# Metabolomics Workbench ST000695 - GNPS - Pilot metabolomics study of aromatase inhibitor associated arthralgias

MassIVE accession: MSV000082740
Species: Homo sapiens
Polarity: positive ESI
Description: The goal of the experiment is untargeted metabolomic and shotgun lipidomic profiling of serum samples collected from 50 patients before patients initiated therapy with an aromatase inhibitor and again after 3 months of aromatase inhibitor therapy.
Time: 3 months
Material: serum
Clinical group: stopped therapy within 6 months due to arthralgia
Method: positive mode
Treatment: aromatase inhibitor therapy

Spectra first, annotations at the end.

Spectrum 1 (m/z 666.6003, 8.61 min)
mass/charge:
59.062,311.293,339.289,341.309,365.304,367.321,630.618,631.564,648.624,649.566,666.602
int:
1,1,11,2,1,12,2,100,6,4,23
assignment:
-,-,C21H39O3+,-,-,C23H43O3+,-,C41H75O4+ (loss of H2O + NH3),-,-,C41H80NO5+ precursor
Spectrum 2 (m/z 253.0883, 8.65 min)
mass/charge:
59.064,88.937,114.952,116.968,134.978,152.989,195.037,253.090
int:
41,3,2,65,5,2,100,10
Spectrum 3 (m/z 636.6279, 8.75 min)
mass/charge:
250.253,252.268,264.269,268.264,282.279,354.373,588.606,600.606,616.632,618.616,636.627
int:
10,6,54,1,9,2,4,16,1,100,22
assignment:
C17H32N+,C17H34N+,C18H34N+,-,C18H36NO+,-,-,C41H78NO+ (loss of 2 H2O),-,C41H80NO2+ (loss of H2O),C41H82NO3+ precursor
Spectrum 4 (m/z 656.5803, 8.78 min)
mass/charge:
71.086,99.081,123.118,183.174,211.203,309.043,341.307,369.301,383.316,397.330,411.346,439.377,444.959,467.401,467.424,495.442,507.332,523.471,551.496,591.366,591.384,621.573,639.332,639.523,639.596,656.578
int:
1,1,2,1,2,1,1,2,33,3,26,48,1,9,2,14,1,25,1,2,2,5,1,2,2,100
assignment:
-,-,-,-,-,-,-,-,C23H43O4+,C24H45O4+,C25H47O4+,C27H51O4+,-,-,-,C31H59O4+ (loss of C8H19NO2),-,C33H63O4+ (loss of C6H15NO2),-,-,-,-,-,-,-,C39H78NO6+ precursor
Spectrum 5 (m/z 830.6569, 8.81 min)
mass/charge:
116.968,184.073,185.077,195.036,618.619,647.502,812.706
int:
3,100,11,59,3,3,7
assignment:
-,C5H15NO4P+,-,-,-,-,-
Spectrum 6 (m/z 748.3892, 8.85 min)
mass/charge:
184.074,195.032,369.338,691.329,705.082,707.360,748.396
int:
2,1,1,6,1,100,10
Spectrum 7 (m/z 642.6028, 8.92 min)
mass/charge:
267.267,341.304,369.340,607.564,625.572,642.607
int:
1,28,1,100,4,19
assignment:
-,C21H41O3+,-,C39H75O4+ (loss of H2O + NH3),-,C39H80NO5+ precursor
Spectrum 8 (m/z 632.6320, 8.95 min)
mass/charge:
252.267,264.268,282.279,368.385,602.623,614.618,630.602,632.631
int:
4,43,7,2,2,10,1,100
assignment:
-,C18H34N+,C18H36NO+,-,C41H80NO+ (loss of CH2O),-,-,C42H82NO2+ precursor
Spectrum 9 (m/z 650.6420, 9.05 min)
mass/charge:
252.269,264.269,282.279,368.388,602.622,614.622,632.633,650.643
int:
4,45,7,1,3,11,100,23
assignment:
-,C18H34N+,C18H36NO+,-,-,C42H80NO+ (loss of 2 H2O),C42H82NO2+ (loss of H2O),C42H84NO3+ precursor
Spectrum 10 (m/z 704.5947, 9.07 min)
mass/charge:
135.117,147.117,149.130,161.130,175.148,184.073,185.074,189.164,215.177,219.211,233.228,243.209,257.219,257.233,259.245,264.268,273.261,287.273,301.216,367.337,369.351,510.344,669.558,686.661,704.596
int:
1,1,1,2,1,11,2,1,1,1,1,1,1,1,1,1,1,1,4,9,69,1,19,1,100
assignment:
-,-,-,-,-,-,-,-,-,-,-,-,-,-,-,-,-,-,C20H29O2+,C27H43+,C27H45+,-,C47H73O2+ (loss of H2O + NH3),-,C47H78NO3+ precursor
Spectrum 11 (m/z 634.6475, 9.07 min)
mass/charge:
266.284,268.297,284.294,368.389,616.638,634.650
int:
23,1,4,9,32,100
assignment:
C18H36N+,-,C18H38NO+,C24H50NO+,C42H82NO+ (loss of H2O),C42H84NO2+ precursor
Spectrum 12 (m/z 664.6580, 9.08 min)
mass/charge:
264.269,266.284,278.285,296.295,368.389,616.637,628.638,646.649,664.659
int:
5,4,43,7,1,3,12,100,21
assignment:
C18H34N+,C18H36N+,C19H36N+,C19H38NO+,-,-,C43H82NO+ (loss of 2 H2O),C43H84NO2+ (loss of H2O),C43H86NO3+ precursor
Spectrum 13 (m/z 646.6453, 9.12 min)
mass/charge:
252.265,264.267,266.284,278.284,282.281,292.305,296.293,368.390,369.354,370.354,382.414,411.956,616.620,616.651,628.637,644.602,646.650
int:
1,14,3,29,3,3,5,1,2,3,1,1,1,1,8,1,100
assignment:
-,-,C18H36N+,C19H36N+,C18H36NO+,-,-,-,-,-,-,-,-,-,C43H82NO+ (loss of H2O),-,C43H84NO2+ precursor
Spectrum 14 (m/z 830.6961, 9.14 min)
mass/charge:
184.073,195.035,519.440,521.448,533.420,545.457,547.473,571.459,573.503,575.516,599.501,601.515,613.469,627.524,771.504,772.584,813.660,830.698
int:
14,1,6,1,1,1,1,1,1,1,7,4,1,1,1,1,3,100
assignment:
C5H15NO4P+,-,-,-,-,-,-,-,C34H70O4P+,C34H72O4P+,-,-,-,-,-,-,-,C48H97NO7P+ precursor
Spectrum 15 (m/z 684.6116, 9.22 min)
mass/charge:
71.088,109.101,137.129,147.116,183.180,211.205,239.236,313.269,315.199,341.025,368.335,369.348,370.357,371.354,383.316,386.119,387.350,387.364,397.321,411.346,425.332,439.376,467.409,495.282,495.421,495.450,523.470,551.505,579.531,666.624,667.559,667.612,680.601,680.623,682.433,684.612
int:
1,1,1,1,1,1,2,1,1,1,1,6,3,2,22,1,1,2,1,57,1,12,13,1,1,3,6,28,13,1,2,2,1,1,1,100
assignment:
-,-,-,-,-,-,C16H31O+,-,-,-,-,-,-,-,C23H43O4+,-,-,-,-,C25H47O4+,-,-,C29H55O4+,-,-,-,-,C35H67O4+ (loss of C6H15NO2),-,-,-,-,-,-,-,C41H82NO6+ precursor
Spectrum 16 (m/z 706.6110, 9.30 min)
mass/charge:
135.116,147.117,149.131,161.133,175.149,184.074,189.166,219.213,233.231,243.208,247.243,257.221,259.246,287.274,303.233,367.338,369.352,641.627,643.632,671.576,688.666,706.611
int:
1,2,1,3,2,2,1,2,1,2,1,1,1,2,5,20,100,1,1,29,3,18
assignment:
-,-,-,-,-,-,-,-,-,-,-,-,-,-,C20H31O2+,C27H43+,C27H45+,-,-,C47H75O2+ (loss of H2O + NH3),-,C47H80NO3+ precursor
Spectrum 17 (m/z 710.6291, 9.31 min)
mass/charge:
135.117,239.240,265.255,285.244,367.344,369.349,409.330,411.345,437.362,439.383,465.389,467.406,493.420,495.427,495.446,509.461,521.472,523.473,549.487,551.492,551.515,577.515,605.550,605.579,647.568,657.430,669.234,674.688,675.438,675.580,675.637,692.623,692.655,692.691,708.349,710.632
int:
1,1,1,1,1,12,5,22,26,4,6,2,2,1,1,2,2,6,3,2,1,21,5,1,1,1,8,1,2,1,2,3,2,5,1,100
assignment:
-,-,-,-,-,-,C25H45O4+,C25H47O4+,C27H49O4+,-,-,-,-,-,-,C32H61O4+,-,C33H63O4+ (loss of C10H21NO2),C35H65O4+ (loss of C8H19NO2),-,-,-,C39H73O4+ (loss of C4H11NO2),-,-,-,-,-,-,-,-,C43H82NO5+ (loss of H2O),-,-,-,C43H84NO6+ precursor
Spectrum 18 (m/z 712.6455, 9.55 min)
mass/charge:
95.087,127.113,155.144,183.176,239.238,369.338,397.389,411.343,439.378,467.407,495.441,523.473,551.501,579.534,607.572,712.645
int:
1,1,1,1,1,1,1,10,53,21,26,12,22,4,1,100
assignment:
-,-,-,-,-,-,-,-,C27H51O4+,-,C31H59O4+,C33H63O4+ (loss of C10H23NO2),-,C37H71O4+ (loss of C6H15NO2),-,C43H86NO6+ precursor

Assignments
1 (666.6003): Likely formula C41H76O5 ([M+NH4]+, ion C41H80NO5+). Class: Glycerolipids.
2 (253.0883): Not annotated.
3 (636.6279): Cer 18:1;O2/23:0, C41H81NO3, [M+H]+; ceramide by its class-specific fragments.
4 (656.5803): Level 3: TG 36:0 | C39H74O6 | [M+NH4]+. Sum composition; the individual chains are not resolved.
5 (830.6569): Level 3: PC 39:1 | C47H92NO8P | [M+H]+. Sum composition; the individual chains are not resolved.
6 (748.3892): Not annotated.
7 (642.6028): diacylglycerol; DG 18:0_18:0; C39H76O5; [M+NH4]+.
8 (632.6320): Ion formula C42H82NO2+; adduct and structure open.
9 (650.6420): Fragments are those of a ceramide. Mass fits Cer 18:1;O2/24:0, C42H83NO3, as [M+H]+.
10 (704.5947): [M+NH4]+ of CE 20:5;O, C47H74O3.
11 (634.6475): Ion formula C42H84NO2+; adduct and structure open.
12 (664.6580): Likely formula C43H85NO3 ([M+H]+, ion C43H86NO3+). Class: Sphingolipids.
13 (646.6453): Ion formula C43H84NO2+; adduct and structure open.
14 (830.6961): Level 3: PC O-40:1 | C48H96NO7P | [M+H]+.
15 (684.6116): triacylglycerol; TG 38:0; C41H78O6; [M+NH4]+. Sum composition; the individual chains are not resolved.
16 (706.6110): [M+NH4]+ of CE 20:4;O, C47H76O3.
17 (710.6291): [M+NH4]+ of TG 40:1, C43H80O6 (rule-based lipid annotation). Only the total of carbons and double bonds is known.
18 (712.6455): Lipid: TG 40:0 (C43H82O6, [M+NH4]+). Sum composition; the individual chains are not resolved.
